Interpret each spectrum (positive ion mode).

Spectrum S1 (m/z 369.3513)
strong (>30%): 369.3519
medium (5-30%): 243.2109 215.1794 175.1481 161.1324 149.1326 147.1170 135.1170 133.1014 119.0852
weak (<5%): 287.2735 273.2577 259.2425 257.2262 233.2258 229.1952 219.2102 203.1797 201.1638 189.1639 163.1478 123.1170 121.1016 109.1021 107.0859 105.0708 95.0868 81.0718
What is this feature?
Fragment formulas: 161.1324 C12H17+, 147.1170 C11H15+, 135.1170 C10H15+. Composition C27H45+; not identified further. Likely class: Steroids and steroid derivatives. Estimated probability 1.00. RT 11.1 min.

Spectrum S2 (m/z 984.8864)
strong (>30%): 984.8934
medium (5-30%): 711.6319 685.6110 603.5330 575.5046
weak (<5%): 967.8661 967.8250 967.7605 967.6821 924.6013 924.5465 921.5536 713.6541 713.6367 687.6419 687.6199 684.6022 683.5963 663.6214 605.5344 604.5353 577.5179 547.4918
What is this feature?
Assigned ions: 685.6110 C45H81O4+, 603.5330 C39H71O4+, 575.5046 C37H67O4+. triacylglycerol; TG 60:4; C63H114O6; [M+NH4]+. RT 11.5 min.

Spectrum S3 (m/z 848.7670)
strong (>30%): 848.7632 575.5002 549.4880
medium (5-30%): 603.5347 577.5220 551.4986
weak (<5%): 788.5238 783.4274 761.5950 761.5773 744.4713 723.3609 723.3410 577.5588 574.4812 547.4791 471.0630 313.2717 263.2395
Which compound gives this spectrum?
Assigned ions: 577.5220 C37H69O4+, 549.4880 C35H65O4+. Level 3: TG 50:2 | C53H98O6 | [M+NH4]+. Sum composition; the individual chains are not resolved. RT 11.8 min.

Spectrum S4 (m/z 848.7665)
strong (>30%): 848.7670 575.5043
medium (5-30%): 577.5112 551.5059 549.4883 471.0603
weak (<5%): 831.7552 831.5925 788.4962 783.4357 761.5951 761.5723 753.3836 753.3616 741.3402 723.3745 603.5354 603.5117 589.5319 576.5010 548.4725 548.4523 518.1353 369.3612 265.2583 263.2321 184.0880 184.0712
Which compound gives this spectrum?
Main product ions: 575.5043 C37H67O4+, 551.5059 C35H67O4+, 549.4883 C35H65O4+. Lipid: TG 50:2 (C53H98O6, [M+NH4]+). Sum composition; the individual chains are not resolved. RT 12.1 min.

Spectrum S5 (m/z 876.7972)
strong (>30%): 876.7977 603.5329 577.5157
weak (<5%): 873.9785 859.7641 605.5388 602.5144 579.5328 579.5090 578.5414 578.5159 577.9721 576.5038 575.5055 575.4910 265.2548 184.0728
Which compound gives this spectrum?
Fragments: 603.5329 C39H71O4+, 579.5328 C37H71O4+. Level 3: TG 52:2 | C55H102O6 | [M+NH4]+. Only the total of carbons and double bonds is known. RT 12.8 min.

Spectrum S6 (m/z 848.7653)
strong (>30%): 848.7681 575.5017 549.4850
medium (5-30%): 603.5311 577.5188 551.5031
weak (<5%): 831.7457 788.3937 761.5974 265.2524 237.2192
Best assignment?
Fragments: 577.5188 C37H69O4+, 575.5017 C37H67O4+, 551.5031 C35H67O4+, 549.4850 C35H65O4+. triacylglycerol; TG 50:2; C53H98O6; [M+NH4]+. Sum composition; the individual chains are not resolved. RT 13.1 min.

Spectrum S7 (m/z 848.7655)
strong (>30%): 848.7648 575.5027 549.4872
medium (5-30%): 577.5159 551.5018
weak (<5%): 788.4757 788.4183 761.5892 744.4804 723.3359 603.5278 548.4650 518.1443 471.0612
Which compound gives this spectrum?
Fragments: 575.5027 C37H67O4+, 551.5018 C35H67O4+, 549.4872 C35H65O4+. [M+NH4]+ of TG 50:2, C53H98O6 (rule-based lipid annotation). RT 13.7 min.

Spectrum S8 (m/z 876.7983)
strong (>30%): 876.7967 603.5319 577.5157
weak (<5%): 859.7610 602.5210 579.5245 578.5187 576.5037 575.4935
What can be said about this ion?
Level 3: TG 52:2 | C55H102O6 | [M+NH4]+. Sum composition; the individual chains are not resolved. RT 13.8 min.

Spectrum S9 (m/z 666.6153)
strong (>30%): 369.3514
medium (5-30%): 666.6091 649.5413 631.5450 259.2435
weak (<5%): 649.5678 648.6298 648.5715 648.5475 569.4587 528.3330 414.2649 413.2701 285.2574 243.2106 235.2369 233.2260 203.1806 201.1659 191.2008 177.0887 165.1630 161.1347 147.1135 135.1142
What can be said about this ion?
Assigned ions: 369.3514 C27H45+, 259.2435 C19H31+. Lipid: CE 18:2 (C45H76O2, [M+NH4]+). The chain is known only by its carbons and double bonds. RT 14.0 min.

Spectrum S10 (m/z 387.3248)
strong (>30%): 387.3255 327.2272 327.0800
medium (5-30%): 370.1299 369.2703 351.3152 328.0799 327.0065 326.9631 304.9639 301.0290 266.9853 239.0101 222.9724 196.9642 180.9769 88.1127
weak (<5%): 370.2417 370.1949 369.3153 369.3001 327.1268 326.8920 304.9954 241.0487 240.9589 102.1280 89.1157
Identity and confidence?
Not annotated. RT 14.1 min.

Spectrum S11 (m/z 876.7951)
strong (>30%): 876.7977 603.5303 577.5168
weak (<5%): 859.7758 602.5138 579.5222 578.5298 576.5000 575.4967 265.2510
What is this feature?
Fragments: 577.5168 C37H69O4+, 576.5000 C36H66NO4+. [M+NH4]+ of TG 52:2, C55H102O6 (rule-based lipid annotation). Sum composition; the individual chains are not resolved. RT 15.4 min.

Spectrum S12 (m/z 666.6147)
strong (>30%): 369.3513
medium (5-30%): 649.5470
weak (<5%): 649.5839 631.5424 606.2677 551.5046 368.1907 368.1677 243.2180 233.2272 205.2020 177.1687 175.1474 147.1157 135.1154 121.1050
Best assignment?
Fragment formulas: 369.3513 C27H45+, 233.2272 C17H29+. Level 3: CE 18:2 | C45H76O2 | [M+NH4]+. RT 15.7 min.

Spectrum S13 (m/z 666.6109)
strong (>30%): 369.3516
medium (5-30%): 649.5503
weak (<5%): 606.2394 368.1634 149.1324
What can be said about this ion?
Ion C45H80NO2+, likely [M+NH4]+ of C45H76O2; structure open. Likely class: Steroids and steroid derivatives. Estimated probability 0.96. RT 15.9 min.

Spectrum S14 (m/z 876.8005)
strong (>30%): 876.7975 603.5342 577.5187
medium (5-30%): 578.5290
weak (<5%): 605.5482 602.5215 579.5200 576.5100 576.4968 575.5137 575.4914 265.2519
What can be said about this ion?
Assigned ions: 605.5482 C39H73O4+, 603.5342 C39H71O4+, 577.5187 C37H69O4+. triacylglycerol; TG 52:2; C55H102O6; [M+NH4]+. RT 16.2 min.

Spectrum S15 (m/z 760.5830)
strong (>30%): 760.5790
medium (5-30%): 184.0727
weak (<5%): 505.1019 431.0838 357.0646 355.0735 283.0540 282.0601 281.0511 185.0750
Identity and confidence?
Fragments are those of a phosphatidylcholine. Mass fits PC 34:1, C42H82NO8P, as [M+H]+. Sum composition; the individual chains are not resolved. RT 17.7 min.

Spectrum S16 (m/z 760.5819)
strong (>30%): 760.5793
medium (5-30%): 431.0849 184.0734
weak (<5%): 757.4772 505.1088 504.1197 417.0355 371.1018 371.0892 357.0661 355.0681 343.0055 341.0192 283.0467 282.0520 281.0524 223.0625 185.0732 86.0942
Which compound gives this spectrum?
PC 34:1, C42H82NO8P, [M+H]+; phosphatidylcholine by its class-specific fragments. Sum composition; the individual chains are not resolved. RT 18.1 min.

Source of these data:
Organism or sample type: Homo sapiens
Study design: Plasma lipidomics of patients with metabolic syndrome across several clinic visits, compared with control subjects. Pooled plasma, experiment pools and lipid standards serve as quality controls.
Material: plasma
Clinical group: metabolic syndrome
Time: visit 4
Title: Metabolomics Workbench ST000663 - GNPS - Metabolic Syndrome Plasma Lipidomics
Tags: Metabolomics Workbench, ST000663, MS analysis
